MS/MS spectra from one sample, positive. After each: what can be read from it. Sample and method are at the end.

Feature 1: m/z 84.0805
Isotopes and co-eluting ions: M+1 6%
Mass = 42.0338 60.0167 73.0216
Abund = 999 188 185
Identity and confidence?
The ion is C5H10N+. Possibly formed in the source. It comes off at 0.6 min. Energy setting: 50.

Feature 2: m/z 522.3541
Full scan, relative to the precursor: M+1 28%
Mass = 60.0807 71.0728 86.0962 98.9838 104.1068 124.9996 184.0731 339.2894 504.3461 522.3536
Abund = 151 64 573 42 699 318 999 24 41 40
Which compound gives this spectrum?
Fragments are those of a lysophosphatidylcholine. Mass fits LPC 18:1, C26H52NO7P, as [M+H]+. The chain is known only by its carbons and double bonds. It comes off at 0.9 min. Energy setting: 50.

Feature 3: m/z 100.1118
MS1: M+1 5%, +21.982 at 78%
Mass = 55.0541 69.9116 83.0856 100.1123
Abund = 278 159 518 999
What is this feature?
Fragment formulas: 83.0856 C6H11+, 55.0541 C4H7+. The ion is C6H14N+. It comes off at 0.6 min. Energy setting: 50.

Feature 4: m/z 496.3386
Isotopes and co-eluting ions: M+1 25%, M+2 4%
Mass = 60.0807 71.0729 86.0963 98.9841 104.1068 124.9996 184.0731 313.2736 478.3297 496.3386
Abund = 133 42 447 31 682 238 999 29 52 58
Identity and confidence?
Fragments: 184.0731 C5H15NO4P+, 104.1068 C5H14NO+. Level 3: LPC 16:0 | C24H50NO7P | [M+H]+. The spectrum gives chain length, not branching or attachment site. It comes off at 0.9 min. Energy setting: 50.

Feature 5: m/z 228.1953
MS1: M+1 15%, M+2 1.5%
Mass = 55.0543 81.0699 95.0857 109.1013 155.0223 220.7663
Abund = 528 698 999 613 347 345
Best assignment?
Main product ions: 109.1013 C8H13+, 95.0857 C7H11+, 81.0699 C6H9+. Ion C13H26NO2+, likely [M+NH4]+ of C13H22O2; structure open. It comes off at 0.1 min. Energy setting: 50.
Ranked candidates for C13H22O2 [M+NH4]+: 1,5-Dimethyl-1-vinylhex-4-enyl propionate, C=CC(C)(CCC=C(C)C)OC(=O)CC: 0.10; none of these: 0.90

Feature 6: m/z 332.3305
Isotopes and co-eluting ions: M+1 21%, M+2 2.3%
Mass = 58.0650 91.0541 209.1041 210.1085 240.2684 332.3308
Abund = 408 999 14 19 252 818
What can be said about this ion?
Fragments: 240.2684 C16H34N+, 91.0541 C7H7+, 58.0650 C3H8N+. The ion is C23H42N+. It comes off at 0.9 min. Energy setting: 50.

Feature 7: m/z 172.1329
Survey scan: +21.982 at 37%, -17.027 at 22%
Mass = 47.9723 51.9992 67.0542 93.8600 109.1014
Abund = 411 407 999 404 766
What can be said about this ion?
Main product ions: 109.1014 C8H13+, 67.0542 C5H7+. The ion is C9H18NO2+. It comes off at 1.5 min. Energy setting: 50.

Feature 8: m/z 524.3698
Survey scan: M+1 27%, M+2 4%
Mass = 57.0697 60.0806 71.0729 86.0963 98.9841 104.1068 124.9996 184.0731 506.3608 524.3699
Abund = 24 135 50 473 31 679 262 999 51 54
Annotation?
Fragment formulas: 184.0731 C5H15NO4P+, 104.1068 C5H14NO+. Lipid: LPC 18:0 (C26H54NO7P, [M+H]+). It comes off at 0.9 min. Energy setting: 50.

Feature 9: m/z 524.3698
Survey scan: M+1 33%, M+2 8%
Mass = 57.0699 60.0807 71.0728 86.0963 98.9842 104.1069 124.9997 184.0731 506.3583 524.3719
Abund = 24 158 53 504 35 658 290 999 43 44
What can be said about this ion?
Fragments: 184.0731 C5H15NO4P+, 124.9997 C2H6O4P+, 104.1069 C5H14NO+, 86.0963 C5H12N+, 60.0807 C3H10N+. LPC 18:0, C26H54NO7P, [M+H]+; lysophosphatidylcholine by its class-specific fragments. The spectrum gives chain length, not branching or attachment site. It comes off at 1.6 min. Energy setting: 50.

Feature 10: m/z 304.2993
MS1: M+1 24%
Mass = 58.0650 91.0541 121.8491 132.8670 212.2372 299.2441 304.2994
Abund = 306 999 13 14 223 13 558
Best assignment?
Fragment formulas: 91.0541 C7H7+, 58.0650 C3H8N+. The ion is C21H38N+. It comes off at 0.1 min. Energy setting: 50.

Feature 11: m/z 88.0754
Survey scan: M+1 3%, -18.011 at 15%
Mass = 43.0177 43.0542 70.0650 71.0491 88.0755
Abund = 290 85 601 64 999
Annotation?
Peaks explained: 70.0650 C4H8N+, 43.0542 C3H7+, 43.0177 C2H3O+. Ion C4H10NO+, likely [M+H]+ of C4H9NO; structure open. It comes off at 1.2 min. Energy setting: 50.

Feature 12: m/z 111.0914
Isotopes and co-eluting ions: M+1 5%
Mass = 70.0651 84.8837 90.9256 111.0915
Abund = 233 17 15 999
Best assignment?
The ion is C6H11N2+. It comes off at 0.0 min. Energy setting: 50.

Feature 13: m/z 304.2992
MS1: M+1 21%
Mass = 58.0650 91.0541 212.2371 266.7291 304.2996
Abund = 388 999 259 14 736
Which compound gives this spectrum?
Fragments: 212.2371 C14H30N+, 91.0541 C7H7+, 58.0650 C3H8N+. Benzododecinium, CCCCCCCCCCCC[N+](C)(C)Cc1ccccc1 or a close isomer (C21H38N, [M]+). It comes off at 1.4 min. Energy setting: 50.
Ranked candidates for C21H38N [M]+: Benzododecinium, CCCCCCCCCCCC[N+](C)(C)Cc1ccccc1: 0.97; none of these: 0.03

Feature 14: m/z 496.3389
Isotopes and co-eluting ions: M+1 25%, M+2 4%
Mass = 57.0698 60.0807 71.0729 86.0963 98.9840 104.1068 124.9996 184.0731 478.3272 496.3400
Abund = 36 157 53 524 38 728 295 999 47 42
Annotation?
Fragments are those of a lysophosphatidylcholine. Mass fits LPC 16:0, C24H50NO7P, as [M+H]+. The spectrum gives chain length, not branching or attachment site. It comes off at 1.6 min. Energy setting: 50.

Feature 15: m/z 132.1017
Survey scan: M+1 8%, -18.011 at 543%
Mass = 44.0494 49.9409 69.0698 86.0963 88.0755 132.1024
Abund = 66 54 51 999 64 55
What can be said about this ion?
Main product ions: 88.0755 C4H10NO+, 86.0963 C5H12N+, 69.0698 C5H9+, 44.0494 C2H6N+. The ion is C6H14NO2+. Class: Carboxylic acids and derivatives. It comes off at 1.0 min. Energy setting: 50.

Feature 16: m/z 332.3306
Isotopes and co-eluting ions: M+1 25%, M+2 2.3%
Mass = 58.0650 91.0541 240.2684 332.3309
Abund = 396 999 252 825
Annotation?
Peaks explained: 240.2684 C16H34N+, 91.0541 C7H7+, 58.0650 C3H8N+. Benzyl-dimethyl-tetradecylammonium, CCCCCCCCCCCCCC[N+](C)(C)Cc1ccccc1 or a close isomer (C23H42N, [M]+). Class: Benzene and substituted derivatives. It comes off at 0.2 min. Energy setting: 50.
Ranked candidates for C23H42N [M]+: Benzyl-dimethyl-tetradecylammonium, CCCCCCCCCCCCCC[N+](C)(C)Cc1ccccc1: 0.97; none of these: 0.03

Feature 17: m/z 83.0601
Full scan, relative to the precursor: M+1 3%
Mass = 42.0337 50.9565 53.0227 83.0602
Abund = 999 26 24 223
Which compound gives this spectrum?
The ion is C4H7N2+. It comes off at 0.3 min. Energy setting: 50.

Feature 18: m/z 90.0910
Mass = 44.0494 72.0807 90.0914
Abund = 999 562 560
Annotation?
Fragment formulas: 72.0807 C4H10N+, 44.0494 C2H6N+. Ion C4H12NO+, likely [M+H]+ of C4H11NO; structure open. It comes off at 1.0 min. Energy setting: 50.
Ranked candidates for C4H11NO [M+H]+: 2-(ethylamino)ethanol, CCNCCO: 0.27; Dimethylethanolamine, CN(C)CCO: 0.25; 3-(methylamino)propan-1-ol, CNCCCO: 0.05; none of these: 0.43

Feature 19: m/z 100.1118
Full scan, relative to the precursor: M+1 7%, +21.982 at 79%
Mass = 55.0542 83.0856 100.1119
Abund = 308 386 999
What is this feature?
The ion is C6H14N+. It comes off at 0.2 min. Energy setting: 50.

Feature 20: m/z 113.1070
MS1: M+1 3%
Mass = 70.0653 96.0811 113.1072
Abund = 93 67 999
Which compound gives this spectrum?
Fragment formulas: 96.0811 C6H10N+, 70.0653 C4H8N+. Ion C6H13N2+, likely [M+H]+ of C6H12N2; structure open. It comes off at 1.0 min. Energy setting: 50.

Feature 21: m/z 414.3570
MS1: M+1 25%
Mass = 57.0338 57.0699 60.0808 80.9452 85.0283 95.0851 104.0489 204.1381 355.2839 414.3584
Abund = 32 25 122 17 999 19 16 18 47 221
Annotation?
CAR 17:0, C24H47NO4, [M+H]+; acylcarnitine by its class-specific fragments. The spectrum gives chain length, not branching or attachment site. It comes off at 1.4 min. Energy setting: 50.

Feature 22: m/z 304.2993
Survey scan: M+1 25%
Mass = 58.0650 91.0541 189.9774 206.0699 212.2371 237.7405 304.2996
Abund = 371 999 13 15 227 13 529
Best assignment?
Main product ions: 212.2371 C14H30N+, 91.0541 C7H7+, 58.0650 C3H8N+. The ion is C21H38N+. It comes off at 0.9 min. Energy setting: 50.

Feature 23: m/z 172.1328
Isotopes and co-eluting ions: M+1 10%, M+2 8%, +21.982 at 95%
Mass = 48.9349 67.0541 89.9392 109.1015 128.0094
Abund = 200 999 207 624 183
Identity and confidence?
The ion is C9H18NO2+. It comes off at 0.1 min. Energy setting: 50.

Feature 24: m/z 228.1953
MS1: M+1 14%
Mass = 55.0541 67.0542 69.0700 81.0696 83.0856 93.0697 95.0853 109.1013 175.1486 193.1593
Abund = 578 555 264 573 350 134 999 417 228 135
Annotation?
Main product ions: 109.1013 C8H13+, 95.0853 C7H11+, 83.0856 C6H11+, 81.0696 C6H9+, 67.0542 C5H7+, 55.0541 C4H7+. The ion is C13H26NO2+. It comes off at 0.8 min. Energy setting: 50.

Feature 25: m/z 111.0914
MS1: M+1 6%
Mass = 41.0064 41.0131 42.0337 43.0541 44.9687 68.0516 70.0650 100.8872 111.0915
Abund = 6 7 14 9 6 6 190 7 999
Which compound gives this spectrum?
Assigned ions: 70.0650 C4H8N+, 43.0541 C3H7+, 42.0337 C2H4N+. The ion is C6H11N2+. It comes off at 1.2 min. Energy setting: 50.

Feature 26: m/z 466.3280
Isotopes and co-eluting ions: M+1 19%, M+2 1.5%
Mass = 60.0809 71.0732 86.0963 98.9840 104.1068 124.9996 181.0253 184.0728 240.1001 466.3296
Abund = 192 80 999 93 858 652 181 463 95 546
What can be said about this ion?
Peaks explained: 104.1068 C5H14NO+, 86.0963 C5H12N+. [M+H]+ of LPC O-15:1, C23H48NO6P. It comes off at 0.9 min. Energy setting: 50.

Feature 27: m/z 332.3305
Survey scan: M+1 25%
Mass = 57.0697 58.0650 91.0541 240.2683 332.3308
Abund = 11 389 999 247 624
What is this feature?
Main product ions: 240.2683 C16H34N+, 91.0541 C7H7+, 58.0650 C3H8N+. Benzyl-dimethyl-tetradecylammonium, CCCCCCCCCCCCCC[N+](C)(C)Cc1ccccc1 or a close isomer (C23H42N, [M]+). Class: Benzene and substituted derivatives. It comes off at 1.4 min. Energy setting: 50.
Ranked candidates for C23H42N [M]+: Benzyl-dimethyl-tetradecylammonium, CCCCCCCCCCCCCC[N+](C)(C)Cc1ccccc1: 0.97; none of these: 0.03

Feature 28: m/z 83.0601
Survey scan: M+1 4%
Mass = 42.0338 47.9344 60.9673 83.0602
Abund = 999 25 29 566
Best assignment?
The ion is C4H7N2+. It comes off at 1.0 min. Energy setting: 50.

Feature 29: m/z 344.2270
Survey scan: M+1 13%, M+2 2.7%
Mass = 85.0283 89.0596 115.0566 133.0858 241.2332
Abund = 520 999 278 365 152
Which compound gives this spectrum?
Fragments: 89.0596 C4H9O2+, 85.0283 C4H5O2+. Best structure, with high confidence: heptaethylene glycol, OCCOCCOCCOCCOCCOCCOCCO (C14H30O8, [M+NH4]+). Class: Organooxygen compounds. It comes off at 0.9 min. Energy setting: 50.
Ranked candidates for C14H30O8 [M+NH4]+: heptaethylene glycol, OCCOCCOCCOCCOCCOCCOCCO: 0.95; none of these: 0.05

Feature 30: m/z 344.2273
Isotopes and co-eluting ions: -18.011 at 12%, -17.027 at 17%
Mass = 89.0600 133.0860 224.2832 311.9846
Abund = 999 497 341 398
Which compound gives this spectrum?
Best structure, with high confidence: heptaethylene glycol, OCCOCCOCCOCCOCCOCCOCCO (C14H30O8, [M+NH4]+). It comes off at 1.5 min. Energy setting: 50.
Ranked candidates for C14H30O8 [M+NH4]+: heptaethylene glycol, OCCOCCOCCOCCOCCOCCOCCO: 0.97; none of these: 0.03

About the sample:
Organism or sample type: Homo sapiens (uninfected)
Instrument: Thermo Orbitrap Exploris 240
This injection: time: 12 h; health: uninfected; material: red blood cells; dose: 41 µM; chromatography: HILIC; Atlantis Premier BEH Z-HILIC (100 x 2.1mm, 1.7um)
Dataset: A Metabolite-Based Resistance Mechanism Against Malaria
